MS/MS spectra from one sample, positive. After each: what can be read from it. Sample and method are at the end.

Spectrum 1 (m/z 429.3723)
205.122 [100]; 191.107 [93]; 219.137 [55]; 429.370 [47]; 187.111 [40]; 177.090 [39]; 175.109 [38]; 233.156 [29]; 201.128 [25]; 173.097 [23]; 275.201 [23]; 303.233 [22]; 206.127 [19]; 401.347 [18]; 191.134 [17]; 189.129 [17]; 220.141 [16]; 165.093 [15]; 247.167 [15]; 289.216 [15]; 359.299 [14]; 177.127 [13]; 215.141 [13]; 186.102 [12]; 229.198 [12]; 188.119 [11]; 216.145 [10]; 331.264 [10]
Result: Composition C29H49O2+; not identified further. RT 603 s.
Peak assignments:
  173.097 C12H13O+
  177.090 C11H13O2+
  177.127 C12H17O+
  188.119 C13H16O+•
  191.107 C12H15O2+
  205.122 C13H17O2+
  219.137 C14H19O2+
  275.201 C18H27O2+
  289.216 C19H29O2+
  331.264 C22H35O2+ (loss of C7H14)
  429.370 C29H49O2+ (precursor)

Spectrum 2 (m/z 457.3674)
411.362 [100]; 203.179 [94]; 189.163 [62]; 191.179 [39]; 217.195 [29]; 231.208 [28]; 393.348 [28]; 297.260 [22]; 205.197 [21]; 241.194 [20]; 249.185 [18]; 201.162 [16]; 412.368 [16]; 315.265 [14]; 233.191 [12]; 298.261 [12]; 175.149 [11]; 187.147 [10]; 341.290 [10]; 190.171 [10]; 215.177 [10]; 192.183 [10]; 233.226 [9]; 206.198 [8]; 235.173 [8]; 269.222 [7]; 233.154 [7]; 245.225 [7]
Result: Likely formula C30H48O3 ([M+H]+, ion C30H49O3+). RT 473 s.
Peak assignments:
  187.147 C14H19+
  189.163 C14H21+
  190.171 C14H22+•
  191.179 C14H23+
  203.179 C15H23+
  217.195 C16H25+
  233.154 C15H21O2+
  233.226 C17H29+
  241.194 C18H25+
  245.225 C18H29+
  249.185 C16H25O2+
  411.362 C29H47O+ (loss of CH2O2)
  412.368 C29H48O+•

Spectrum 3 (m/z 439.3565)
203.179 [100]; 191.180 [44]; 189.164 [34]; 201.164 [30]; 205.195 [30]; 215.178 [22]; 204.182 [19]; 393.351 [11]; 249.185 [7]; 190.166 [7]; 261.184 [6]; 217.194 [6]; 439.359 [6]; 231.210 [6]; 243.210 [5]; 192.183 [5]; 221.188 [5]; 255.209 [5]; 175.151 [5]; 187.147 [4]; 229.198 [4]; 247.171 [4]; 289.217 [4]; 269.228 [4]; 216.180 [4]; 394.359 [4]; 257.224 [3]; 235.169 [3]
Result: Composition C30H47O2+; not identified further. Likely class: Prenol lipids. RT 473 s.
Peak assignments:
  187.147 C14H19+
  189.164 C14H21+
  201.164 C15H21+
  203.179 C15H23+
  205.195 C15H25+
  215.178 C16H23+
  231.210 C17H27+
  243.210 C18H27+
  249.185 C16H25O2+
  261.184 C17H25O2+
  393.351 C29H45+ (loss of CH2O2)
  439.359 C30H47O2+ (precursor)

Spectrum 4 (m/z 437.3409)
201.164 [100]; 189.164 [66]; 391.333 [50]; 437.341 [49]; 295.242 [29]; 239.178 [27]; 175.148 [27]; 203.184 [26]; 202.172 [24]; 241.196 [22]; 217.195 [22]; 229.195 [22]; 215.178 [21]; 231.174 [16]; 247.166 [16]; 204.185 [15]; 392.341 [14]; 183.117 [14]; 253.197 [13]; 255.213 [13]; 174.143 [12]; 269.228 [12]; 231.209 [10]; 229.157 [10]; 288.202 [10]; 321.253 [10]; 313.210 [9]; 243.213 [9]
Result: Composition C30H45O2+; not identified further. RT 458 s.
Peak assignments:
  175.148 C13H19+
  183.117 C14H15+
  189.164 C14H21+
  201.164 C15H21+
  202.172 C15H22+•
  215.178 C16H23+
  217.195 C16H25+
  229.195 C17H25+
  231.174 C16H23O+
  231.209 C17H27+
  239.178 C18H23+
  295.242 C22H31+
  437.341 C30H45O2+ (precursor)

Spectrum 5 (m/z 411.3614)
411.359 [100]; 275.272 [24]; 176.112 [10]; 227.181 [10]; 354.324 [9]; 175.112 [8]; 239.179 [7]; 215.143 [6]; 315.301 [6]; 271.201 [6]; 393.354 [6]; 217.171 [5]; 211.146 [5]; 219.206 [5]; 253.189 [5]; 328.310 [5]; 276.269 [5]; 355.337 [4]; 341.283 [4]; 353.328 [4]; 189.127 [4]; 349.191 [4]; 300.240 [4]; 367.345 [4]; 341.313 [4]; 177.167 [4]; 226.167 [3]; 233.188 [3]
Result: No annotation. RT 634 s.

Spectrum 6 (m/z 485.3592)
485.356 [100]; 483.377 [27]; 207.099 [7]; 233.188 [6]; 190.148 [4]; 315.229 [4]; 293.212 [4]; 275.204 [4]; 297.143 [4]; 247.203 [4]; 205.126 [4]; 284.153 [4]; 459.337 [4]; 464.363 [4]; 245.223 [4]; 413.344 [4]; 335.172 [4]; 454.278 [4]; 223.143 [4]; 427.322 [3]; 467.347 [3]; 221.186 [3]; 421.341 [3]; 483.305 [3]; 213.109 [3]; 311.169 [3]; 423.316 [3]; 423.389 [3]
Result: Not annotated. RT 508 s.

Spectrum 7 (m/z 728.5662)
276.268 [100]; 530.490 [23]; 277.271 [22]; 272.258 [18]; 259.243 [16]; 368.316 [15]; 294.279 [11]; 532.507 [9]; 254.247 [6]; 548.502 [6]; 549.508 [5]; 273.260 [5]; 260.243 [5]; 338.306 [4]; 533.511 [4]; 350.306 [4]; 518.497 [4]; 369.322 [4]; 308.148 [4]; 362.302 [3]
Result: Lipid HexCer 35:2;O3 (C41H77NO9, [M+H]+); chains and positions are not fixed. RT 582 s.
Peak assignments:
  254.247 C16H32NO+
  259.243 C19H31+
  272.258 C16H34NO2+
  276.268 C19H34N+
  294.279 C19H36NO+
  338.306 C21H40NO2+
  350.306 C22H40NO2+
  368.316 C22H42NO3+
  532.507 C35H66NO2+
  548.502 C35H66NO3+

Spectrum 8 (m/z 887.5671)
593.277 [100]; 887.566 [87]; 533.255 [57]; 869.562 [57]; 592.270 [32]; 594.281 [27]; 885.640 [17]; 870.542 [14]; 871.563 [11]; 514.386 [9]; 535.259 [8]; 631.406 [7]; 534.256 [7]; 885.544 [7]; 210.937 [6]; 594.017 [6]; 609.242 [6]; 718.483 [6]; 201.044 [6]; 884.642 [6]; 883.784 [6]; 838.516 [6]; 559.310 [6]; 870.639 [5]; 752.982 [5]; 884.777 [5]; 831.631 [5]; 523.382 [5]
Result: Likely formula C55H74N4O6 ([M+H]+, ion C55H75N4O6+). Likely class: Tetrapyrroles and derivatives. RT 670 s.
Peak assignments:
  514.386 C27H52N3O6+
  533.255 C33H33N4O3+
  592.270 C37H38NO6+
  593.277 C35H37N4O5+
  718.483 C48H64NO4+
  838.516 C54H68N3O5+ (loss of CH7NO)
  870.542 C55H72N3O6+ (loss of NH3)
  887.566 C55H75N4O6+ (precursor)

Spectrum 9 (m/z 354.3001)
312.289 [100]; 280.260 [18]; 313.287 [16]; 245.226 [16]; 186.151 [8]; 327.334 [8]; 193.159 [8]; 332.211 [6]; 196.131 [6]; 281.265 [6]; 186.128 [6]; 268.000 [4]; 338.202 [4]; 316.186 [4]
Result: Composition C21H40NO3+; not identified further. RT 512 s.
Peak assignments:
  186.128 C13H16N+
  193.159 C13H21O+
  245.226 C18H29+
  312.289 C19H38NO2+ (loss of C2H2O)

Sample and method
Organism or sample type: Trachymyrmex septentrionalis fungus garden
Instrument: maXis
Study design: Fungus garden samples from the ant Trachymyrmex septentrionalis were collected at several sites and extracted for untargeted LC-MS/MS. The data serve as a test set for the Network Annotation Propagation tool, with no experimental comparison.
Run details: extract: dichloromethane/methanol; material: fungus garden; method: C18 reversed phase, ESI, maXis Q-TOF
Dataset: NSF T septentrionalis Fungus Gardens Extracts 01
